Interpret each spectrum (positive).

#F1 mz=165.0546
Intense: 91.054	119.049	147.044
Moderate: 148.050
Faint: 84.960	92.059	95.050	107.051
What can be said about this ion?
Composition C9H9O3+; not identified further. Class: Cinnamic acids and derivatives. Estimated probability 1.00. Eluted at 3.2 min.
Assigned peaks: m/z 91.054 C7H7+ (loss of C2H2O3); m/z 95.050 C6H7O+ (loss of C3H2O2); m/z 119.049 C8H7O+ (loss of CH2O2); m/z 147.044 C9H7O2+ (loss of H2O)

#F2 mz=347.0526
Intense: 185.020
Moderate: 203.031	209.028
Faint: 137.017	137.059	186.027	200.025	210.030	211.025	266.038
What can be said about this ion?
Composition C18H12NaO6+; not identified further. Estimated probability 0.94. Eluted at 3.3 min.
Assigned peaks: m/z 185.020 C9H6NaO3+

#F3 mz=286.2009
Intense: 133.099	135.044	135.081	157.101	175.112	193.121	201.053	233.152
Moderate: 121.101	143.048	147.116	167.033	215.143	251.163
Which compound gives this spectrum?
Composition C15H28NO4+; not identified further. Estimated probability 0.93. Eluted at 4.1 min.
Assigned peaks: m/z 121.101 C9H13+; m/z 135.044 C8H7O2+; m/z 135.081 C9H11O+; m/z 143.048 C10H7O+; m/z 147.116 C11H15+; m/z 157.101 C12H13+; m/z 193.121 C12H17O2+ (loss of C3H11NO2); m/z 215.143 C15H19O+ (loss of H9NO3); m/z 233.152 C15H21O2+ (loss of 2 H2O + NH3); m/z 251.163 C15H23O3+ (loss of H2O + NH3)

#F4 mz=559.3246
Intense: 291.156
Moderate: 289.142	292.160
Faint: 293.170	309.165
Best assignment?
Composition C30H48NaO8+; not identified further. Estimated probability 0.94. Eluted at 4.2 min.
Assigned peaks: m/z 291.156 C15H24NaO4+

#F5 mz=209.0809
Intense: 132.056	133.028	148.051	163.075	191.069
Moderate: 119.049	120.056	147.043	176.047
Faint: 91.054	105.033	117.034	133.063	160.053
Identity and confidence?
[M+H]+, C11H12O4, COc1ccc(C=CC(=O)O)cc1OC, 3,4-Dimethoxycinnamic acid [level 2]. Class: Phenylpropanoids and polyketides / Cinnamic acids and derivatives. Eluted at 4.3 min.
Assigned peaks: m/z 91.054 C7H7+ benzyl/tropylium; m/z 105.033 C7H5O+; m/z 117.034 C8H5O+ (loss of C3H8O3); m/z 119.049 C8H7O+ (loss of C3H6O3); m/z 120.056 C8H8O+•; m/z 132.056 C9H8O+•; m/z 133.028 C8H5O2+ (loss of C3H8O2); m/z 147.043 C9H7O2+ coumaroyl acylium; m/z 148.051 C9H8O2+•; m/z 163.075 C10H11O2+ (loss of CH2O2); m/z 176.047 C10H8O3+•

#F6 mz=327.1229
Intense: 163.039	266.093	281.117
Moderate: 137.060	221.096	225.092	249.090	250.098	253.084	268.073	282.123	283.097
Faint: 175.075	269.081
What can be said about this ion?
Composition C19H19O5+; not identified further. Estimated probability 0.99. Eluted at 4.4 min.
Assigned peaks: m/z 137.060 C8H9O2+; m/z 175.075 C11H11O2+; m/z 221.096 C16H13O+; m/z 249.090 C17H13O2+ (loss of C2H6O3); m/z 250.098 C17H14O2+•; m/z 253.084 C16H13O3+ (loss of C3H6O2); m/z 266.093 C17H14O3+•; m/z 268.073 C16H12O4+•; m/z 269.081 C16H13O4+ (loss of C3H6O); m/z 281.117 C18H17O3+ (loss of CH2O2)

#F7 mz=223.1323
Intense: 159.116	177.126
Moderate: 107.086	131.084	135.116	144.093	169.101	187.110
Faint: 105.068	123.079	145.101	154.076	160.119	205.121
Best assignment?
Composition C13H19O3+; not identified further. Estimated probability 0.99. Eluted at 4.4 min.
Assigned peaks: m/z 107.086 C8H11+; m/z 123.079 C8H11O+; m/z 131.084 C10H11+ (loss of C3H8O3); m/z 135.116 C10H15+ (loss of C3H4O3); m/z 144.093 C11H12+•; m/z 145.101 C11H13+ (loss of C2H6O3); m/z 159.116 C12H15+ (loss of CH2O2 + H2O); m/z 169.101 C13H13+ (loss of 3 H2O); m/z 177.126 C12H17O+ (loss of CH2O2); m/z 205.121 C13H17O2+ (loss of H2O)

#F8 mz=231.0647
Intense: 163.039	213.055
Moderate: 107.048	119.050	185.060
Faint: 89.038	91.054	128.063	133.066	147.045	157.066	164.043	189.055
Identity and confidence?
Composition C13H11O4+; not identified further. Estimated probability 0.98. Eluted at 4.5 min.
Assigned peaks: m/z 89.038 C7H5+; m/z 91.054 C7H7+; m/z 107.048 C7H7O+; m/z 185.060 C12H9O2+ (loss of CH2O2); m/z 189.055 C11H9O3+ (loss of C2H2O); m/z 213.055 C13H9O3+ (loss of H2O)
Structure candidates for C13H10O4 [M+H]+, most likely first: 0.10 7-hydroxy-6-(3-oxobut-1-en-1-yl)-2H-chromen-2-one, CC(=O)C=Cc1cc2ccc(=O)oc2cc1O; 0.07 3-(furan-2-yl)-5-methoxy-3H-2-benzofuran-1-one, COc1ccc2c(c1)C(c1ccco1)OC2=O; 0.83 not listed

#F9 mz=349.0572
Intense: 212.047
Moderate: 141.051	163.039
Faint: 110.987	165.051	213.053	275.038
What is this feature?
No confident match or formula. Eluted at 4.7 min.

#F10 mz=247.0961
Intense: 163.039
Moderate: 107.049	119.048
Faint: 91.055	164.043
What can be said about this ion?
Likely formula C14H14O4 ([M+H]+, ion C14H15O4+). Class: Coumarins and derivatives. Estimated probability 0.97. Eluted at 4.8 min.
Assigned peaks: m/z 91.055 C7H7+; m/z 107.049 C7H7O+; m/z 119.048 C8H7O+
Structure candidates for C14H14O4 [M+H]+, most likely first: 0.11 (2-oxochromen-7-yl) 3-methylbutanoate, CC(C)CC(=O)Oc1ccc2ccc(=O)oc2c1; 0.89 not listed

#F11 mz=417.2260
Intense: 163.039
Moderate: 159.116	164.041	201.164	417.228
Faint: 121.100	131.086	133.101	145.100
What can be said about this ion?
Likely formula C24H32O6 ([M+H]+, ion C24H33O6+). Estimated probability 0.95. Eluted at 4.9 min.
Assigned peaks: m/z 121.100 C9H13+; m/z 131.086 C10H11+; m/z 145.100 C11H13+; m/z 159.116 C12H15+; m/z 201.164 C15H21+; m/z 417.228 precursor
Structure candidates for C24H32O6 [M+H]+, most likely first: 0.13 CC(=CCOc1ccc2ccc(=O)oc2c1)CC=CC(C)(O)CCC(O)C(C)(C)O; 0.04 CC(=CC(O)CC(C)=CCOc1ccc2ccc(=O)oc2c1)CCC(O)C(C)(C)O (in silico); 0.83 not listed

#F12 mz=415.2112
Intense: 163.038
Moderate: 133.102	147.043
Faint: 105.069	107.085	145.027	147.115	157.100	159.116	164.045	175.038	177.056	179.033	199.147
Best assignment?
Composition C24H31O6+; not identified further. Estimated probability 0.99. Eluted at 4.9 min.
Assigned peaks: m/z 105.069 C8H9+; m/z 107.085 C8H11+; m/z 147.043 C9H7O2+; m/z 157.100 C12H13+; m/z 159.116 C12H15+; m/z 175.038 C10H7O3+; m/z 179.033 C9H7O4+; m/z 199.147 C15H19+

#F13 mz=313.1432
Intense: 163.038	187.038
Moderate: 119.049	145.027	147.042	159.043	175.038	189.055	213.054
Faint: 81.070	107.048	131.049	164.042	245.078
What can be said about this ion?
Composition C19H21O4+; not identified further. Estimated probability 1.00. Eluted at 4.9 min.
Assigned peaks: m/z 81.070 C6H9+; m/z 107.048 C7H7O+; m/z 119.049 C8H7O+; m/z 131.049 C9H7O+; m/z 159.043 C10H7O2+; m/z 175.038 C10H7O3+; m/z 187.038 C11H7O3+; m/z 189.055 C11H9O3+; m/z 213.054 C13H9O3+

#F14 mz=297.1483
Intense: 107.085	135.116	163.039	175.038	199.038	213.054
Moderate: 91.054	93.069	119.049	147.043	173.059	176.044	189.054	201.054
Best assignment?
Composition C19H21O3+; not identified further. Class: Prenol lipids. Estimated probability 1.00. Eluted at 5.2 min.
Assigned peaks: m/z 91.054 C7H7+; m/z 93.069 C7H9+; m/z 107.085 C8H11+; m/z 119.049 C8H7O+; m/z 135.116 C10H15+; m/z 147.043 C9H7O2+; m/z 173.059 C11H9O2+; m/z 175.038 C10H7O3+; m/z 189.054 C11H9O3+; m/z 199.038 C12H7O3+ (loss of C7H14); m/z 201.054 C12H9O3+ (loss of C7H12); m/z 213.054 C13H9O3+ (loss of C6H12)

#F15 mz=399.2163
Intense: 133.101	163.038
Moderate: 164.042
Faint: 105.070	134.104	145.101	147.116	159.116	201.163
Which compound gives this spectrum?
Likely formula C24H30O5 ([M+H]+, ion C24H31O5+). Class: Coumarins and derivatives. Estimated probability 0.95. Eluted at 5.2 min.
Assigned peaks: m/z 105.070 C8H9+; m/z 145.101 C11H13+; m/z 147.116 C11H15+; m/z 159.116 C12H15+; m/z 201.163 C15H21+
Structure candidates for C24H30O5 [M+H]+, most likely first: 0.05 Gumosin, CC1(O)C=CC2C(C)(C)C(O)CCC2(C)C1COc1ccc2ccc(=O)oc2c1; 0.04 C=C(C)C(CCC(C)=CCCC(C)=CCOc1ccc2ccc(=O)oc2c1)OO; 0.04 CC(=CCCC(C)=CCOc1ccc2ccc(=O)oc2c1)CC=CC(C)(C)OO; 0.87 not listed

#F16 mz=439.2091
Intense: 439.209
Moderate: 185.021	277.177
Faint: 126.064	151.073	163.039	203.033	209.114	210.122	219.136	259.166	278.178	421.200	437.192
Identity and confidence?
Likely formula C24H32O6 ([M+Na]+, ion C24H32NaO6+). Class: Prenol lipids. Estimated probability 0.96. Eluted at 5.3 min.
Assigned peaks: m/z 151.073 C7H12NaO2+; m/z 185.021 C9H6NaO3+; m/z 203.033 C11H7O4+; m/z 209.114 C10H18NaO3+; m/z 219.136 C12H20NaO2+; m/z 259.166 C15H24NaO2+; m/z 277.177 C15H26NaO3+; m/z 439.209 precursor
Structure candidates for C24H32O6 [M+Na]+, most likely first: 0.13 CC(=CC(O)CC(C)=CCOc1ccc2ccc(=O)oc2c1)CCC(O)C(C)(C)O (in silico); 0.12 CC(=CCOc1ccc2ccc(=O)oc2c1)CC=CC(C)(O)CCC(O)C(C)(C)O; 0.75 not listed

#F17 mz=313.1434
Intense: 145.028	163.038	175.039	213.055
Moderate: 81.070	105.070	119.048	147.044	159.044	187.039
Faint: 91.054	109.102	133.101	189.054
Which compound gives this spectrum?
Composition C19H21O4+; not identified further. Estimated probability 1.00. Eluted at 5.4 min.
Assigned peaks: m/z 81.070 C6H9+; m/z 91.054 C7H7+; m/z 105.070 C8H9+; m/z 109.102 C8H13+; m/z 119.048 C8H7O+; m/z 145.028 C9H5O2+; m/z 147.044 C9H7O2+; m/z 159.044 C10H7O2+; m/z 175.039 C10H7O3+; m/z 187.039 C11H7O3+; m/z 189.054 C11H9O3+; m/z 213.055 C13H9O3+

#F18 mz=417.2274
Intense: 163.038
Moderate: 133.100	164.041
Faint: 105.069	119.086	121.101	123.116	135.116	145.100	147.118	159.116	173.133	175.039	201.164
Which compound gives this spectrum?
Likely formula C24H32O6 ([M+H]+, ion C24H33O6+). Estimated probability 0.95. Eluted at 5.4 min.
Assigned peaks: m/z 105.069 C8H9+; m/z 119.086 C9H11+; m/z 121.101 C9H13+; m/z 123.116 C9H15+; m/z 135.116 C10H15+; m/z 145.100 C11H13+; m/z 159.116 C12H15+; m/z 173.133 C13H17+; m/z 175.039 C10H7O3+; m/z 201.164 C15H21+
Structure candidates for C24H32O6 [M+H]+, most likely first: 0.13 CC(=CCOc1ccc2ccc(=O)oc2c1)CC=CC(C)(O)CCC(O)C(C)(C)O; 0.04 CC(=CC(O)CC(C)=CCOc1ccc2ccc(=O)oc2c1)CCC(O)C(C)(C)O (in silico); 0.83 not listed

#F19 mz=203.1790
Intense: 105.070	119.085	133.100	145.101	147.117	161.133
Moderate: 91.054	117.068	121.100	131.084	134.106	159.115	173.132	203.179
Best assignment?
Composition C15H23+; not identified further. Estimated probability 1.00. Eluted at 5.6 min.
Assigned peaks: m/z 91.054 C7H7+; m/z 105.070 C8H9+ (loss of C7H14); m/z 119.085 C9H11+ (loss of C6H12); m/z 121.100 C9H13+ (loss of C6H10); m/z 145.101 C11H13+ (loss of C4H10); m/z 147.117 C11H15+ (loss of C4H8); m/z 161.133 C12H17+ (loss of C3H6); m/z 173.132 C13H17+ (loss of C2H6); m/z 203.179 precursor

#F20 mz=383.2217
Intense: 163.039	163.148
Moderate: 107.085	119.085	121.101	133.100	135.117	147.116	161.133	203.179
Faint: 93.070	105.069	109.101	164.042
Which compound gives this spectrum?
Tentative: 7-[(6-hydroxy-5,5,8a-trimethyl-2-methylidene-3,4,4a,6,7,8-hexahydro-1H-naphthalen-1-yl)methoxy]chromen-2-one (C24H30O4, [M+H]+), C=C1CCC2C(C)(C)C(O)CCC2(C)C1COc1ccc2ccc(=O)oc2c1, or a close isomer. The isomer 7-[(6-hydroxy-2,5,5,8a-tetramethyl-1,4,4a,6,7,8-hexahydronaphthalen-1-yl)methoxy]chromen-2-one (CC1=CCC2C(C)(C)C(O)CCC2(C)C1COc1ccc2ccc(=O)oc2c1) fits about as well. Belongs to Coumarins and derivatives. Eluted at 5.6 min.
Assigned peaks: m/z 93.070 C7H9+; m/z 105.069 C8H9+; m/z 107.085 C8H11+; m/z 109.101 C8H13+; m/z 119.085 C9H11+; m/z 121.101 C9H13+; m/z 135.117 C10H15+; m/z 147.116 C11H15+; m/z 161.133 C12H17+; m/z 163.148 C12H19+; m/z 203.179 C15H23+

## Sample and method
Source given for the study: food metagenome
Acquired on: maXis
Sample: setting: solid material, frozen; food category: food_source_plant; extract: ethanol-water (19:1); material: Asafoetida_powder; method: C18 reverse phase UHPLC, ESI positive, Bruker maXis impact HD
Data set: GFOP - Food - Beverage - Data set 1
